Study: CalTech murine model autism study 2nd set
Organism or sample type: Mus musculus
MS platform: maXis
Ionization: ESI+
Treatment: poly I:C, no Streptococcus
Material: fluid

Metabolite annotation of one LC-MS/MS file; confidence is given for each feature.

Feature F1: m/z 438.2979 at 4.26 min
98.988; 2 / 142.026; 3 [C2H9NO4P+] / 155.012; 2 / 198.052; 2 [C5H13NO5P+] /
266.284; 31 [C18H36N+ (C3H9O6P lost)] / 267.284; 5 / 284.297; 9 [C18H38NO+ (C3H7O5P lost)] / 285.296; 1 /
364.261; 4 [C18H39NO4P+ (C3H6O2 lost)] / 365.260; 2 / 395.252; 2 / 420.290; 5 [C21H43NO5P+ (H2O lost)] /
438.297; 100 [C21H45NO6P+ (precursor)]
Assignment: C21H44NO6P, [M+H]+: LPE O-16:1 or an isomer (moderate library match). The chain is known only by its carbons and double bonds. (ether lysophosphatidylethanolamine)

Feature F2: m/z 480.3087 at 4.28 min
81.068; 2 / 97.108; 2 / 124.024; 4 / 135.114; 4 /
136.938; 4 / 191.022; 3 / 198.051; 3 / 287.161; 2 /
308.295; 5 [C20H38NO+ (C3H9O6P lost)] / 308.942; 3 / 309.297; 4 / 339.234; 3 /
339.291; 67 [C21H39O3+ (C2H8NO4P lost)] / 340.234; 2 / 340.291; 13 / 341.292; 3 /
423.236; 2 / 425.888; 2 / 447.769; 2 / 451.218; 2 /
462.298; 23 [C23H45NO6P+ (H2O lost)] / 463.222; 2 / 463.300; 2 / 476.204; 3 /
480.309; 100 [C23H47NO7P+ (precursor)]
Assignment: lysophosphatidylethanolamine; LPE 18:1; C23H46NO7P; [M+H]+. The chain is known only by its carbons and double bonds.

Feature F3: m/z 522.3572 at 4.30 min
104.106; 8 [C5H14NO+] / 125.002; 4 / 184.074; 94 [C5H15NO4P+] / 185.079; 5 /
280.910; 3 / 339.285; 10 / 445.269; 3 / 476.246; 4 /
504.338; 4 / 507.492; 9 / 522.355; 100 [C26H53NO7P+ (precursor)]
Assignment: Fragments are those of a lysophosphatidylcholine. Mass fits LPC 18:1, C26H52NO7P, as [M+H]+. The chain is known only by its carbons and double bonds.

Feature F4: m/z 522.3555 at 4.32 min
104.107; 13 [C5H14NO+] / 125.001; 6 [C2H6O4P+] / 184.073; 52 [C5H15NO4P+] / 185.074; 2 /
339.286; 3 / 498.497; 2 / 504.352; 4 / 507.501; 4 /
522.355; 100 [C26H53NO7P+ (precursor)]
Assignment: [M+H]+ of LPC 18:1, C26H52NO7P (rule-based lipid annotation).

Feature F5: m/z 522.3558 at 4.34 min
86.095; 2 [C5H12N+] / 104.106; 17 [C5H14NO+] / 124.998; 6 / 184.073; 49 [C5H15NO4P+] /
185.077; 3 / 258.110; 2 [C8H21NO6P+] / 339.289; 2 [C21H39O3+ (C5H14NO4P lost)] / 504.344; 3 [C26H51NO6P+ (H2O lost)] /
507.491; 2 / 522.355; 100 [C26H53NO7P+ (precursor)]
Assignment: LPC 18:1, C26H52NO7P, [M+H]+; lysophosphatidylcholine by its class-specific fragments.

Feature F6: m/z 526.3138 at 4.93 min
88.039; 15 [C3H6NO2+] / 98.985; 3 / 106.049; 24 [C3H8NO3+] / 155.011; 10 [C3H8O5P+] /
173.021; 9 [C3H10O6P+] / 184.074; 12 [C5H15NO4P+] / 260.053; 5 [C6H15NO8P+] / 341.305; 100 [C21H41O3+ (C3H8NO6P lost)] /
342.307; 20 / 343.310; 3 / 354.300; 14 [C21H40NO3+ (C3H9O6P lost)] / 421.273; 31 [C21H42O6P+ (C3H7NO3 lost)] /
422.274; 4 / 508.301; 21 [C24H47NO8P+ (H2O lost)] / 509.305; 6 / 524.371; 6 /
526.313; 53 [C24H49NO9P+ (precursor)]
Assignment: Lipid LPS 18:0 (C24H48NO9P, [M+H]+); chains and positions are not fixed. Estimated probability 0.95.

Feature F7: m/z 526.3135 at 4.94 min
88.039; 12 [C3H6NO2+] / 106.049; 22 [C3H8NO3+] / 155.009; 9 [C3H8O5P+] / 173.021; 7 [C3H10O6P+] /
184.073; 7 [C5H15NO4P+] / 242.041; 3 / 260.056; 6 / 341.306; 100 [C21H41O3+ (C3H8NO6P lost)] /
342.308; 25 / 354.301; 7 [C21H40NO3+ (C3H9O6P lost)] / 421.272; 27 [C21H42O6P+ (C3H7NO3 lost)] / 508.299; 20 /
509.307; 6 / 524.371; 3 / 526.313; 52 [C24H49NO9P+ (precursor)]
Assignment: Lipid LPS 18:0 (C24H48NO9P, [M+H]+); chains and positions are not fixed. Estimated probability 0.95.

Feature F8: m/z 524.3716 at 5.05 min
88.039; 3 [C3H6NO2+] / 98.982; 2 / 104.106; 19 [C5H14NO+] / 105.110; 2 /
106.052; 3 / 124.998; 3 / 155.012; 3 / 173.018; 2 /
184.073; 50 [C5H15NO4P+] / 185.076; 4 / 258.109; 2 [C8H21NO6P+] / 267.272; 2 /
341.304; 20 [C21H41O3+ (C5H14NO4P lost)] / 342.305; 5 / 354.300; 2 / 421.271; 4 [C21H42O6P+ (C5H13NO lost)] /
506.364; 3 [C26H53NO6P+ (H2O lost)] / 508.307; 5 / 509.308; 2 / 516.501; 1 /
524.370; 100 [C26H55NO7P+ (precursor)]
Assignment: lysophosphatidylcholine; LPC 18:0; C26H54NO7P; [M+H]+.

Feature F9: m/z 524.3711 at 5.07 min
104.107; 16 [C5H14NO+] / 105.109; 2 / 106.051; 5 [C3H8NO3+] / 124.999; 6 [C2H6O4P+] /
184.074; 41 [C5H15NO4P+] / 185.076; 4 / 341.306; 17 [C21H41O3+ (C5H14NO4P lost)] / 342.307; 3 /
421.273; 2 / 506.357; 5 / 507.354; 2 / 507.494; 2 /
508.301; 3 / 524.370; 100 [C26H55NO7P+ (precursor)]
Assignment: Fragments are those of a lysophosphatidylcholine. Mass fits LPC 18:0, C26H54NO7P, as [M+H]+. The spectrum gives chain length, not branching or attachment site.

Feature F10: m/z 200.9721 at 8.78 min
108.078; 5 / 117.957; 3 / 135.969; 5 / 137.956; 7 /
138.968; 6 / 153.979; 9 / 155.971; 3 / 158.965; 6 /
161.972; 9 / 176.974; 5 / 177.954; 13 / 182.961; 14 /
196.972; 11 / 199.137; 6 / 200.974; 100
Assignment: No confident match or formula.

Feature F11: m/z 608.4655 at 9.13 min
82.946; 4 / 104.108; 14 [C5H14NO+] / 106.047; 5 / 125.000; 6 [C2H6O4P+] /
184.032; 4 / 184.074; 100 [C5H15NO4P+] / 185.075; 3 / 229.143; 6 [C12H21O4+] /
238.152; 4 / 239.094; 6 / 259.115; 4 / 272.024; 4 /
278.839; 4 / 300.062; 3 / 337.100; 4 / 362.784; 4 /
363.005; 3 / 379.770; 3 / 390.847; 3 / 418.903; 5 /
425.394; 14 / 429.024; 5 / 429.747; 6 / 498.518; 5 /
505.384; 5 [C31H54O3P+ (CH13NO4 lost)] / 515.963; 6 / 562.664; 4 / 588.384; 4 /
590.463; 9 / 603.536; 3 / 604.418; 3 / 608.469; 99 [C32H67NO7P+ (precursor)]
Assignment: LPC 24:0, C32H66NO7P, [M+H]+; lysophosphatidylcholine by its class-specific fragments.

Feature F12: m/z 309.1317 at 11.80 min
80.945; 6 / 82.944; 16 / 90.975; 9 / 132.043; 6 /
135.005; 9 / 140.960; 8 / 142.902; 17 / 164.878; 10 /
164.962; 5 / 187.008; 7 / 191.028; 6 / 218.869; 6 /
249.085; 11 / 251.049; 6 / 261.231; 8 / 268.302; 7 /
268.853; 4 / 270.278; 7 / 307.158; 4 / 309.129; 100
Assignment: No confident match or formula.
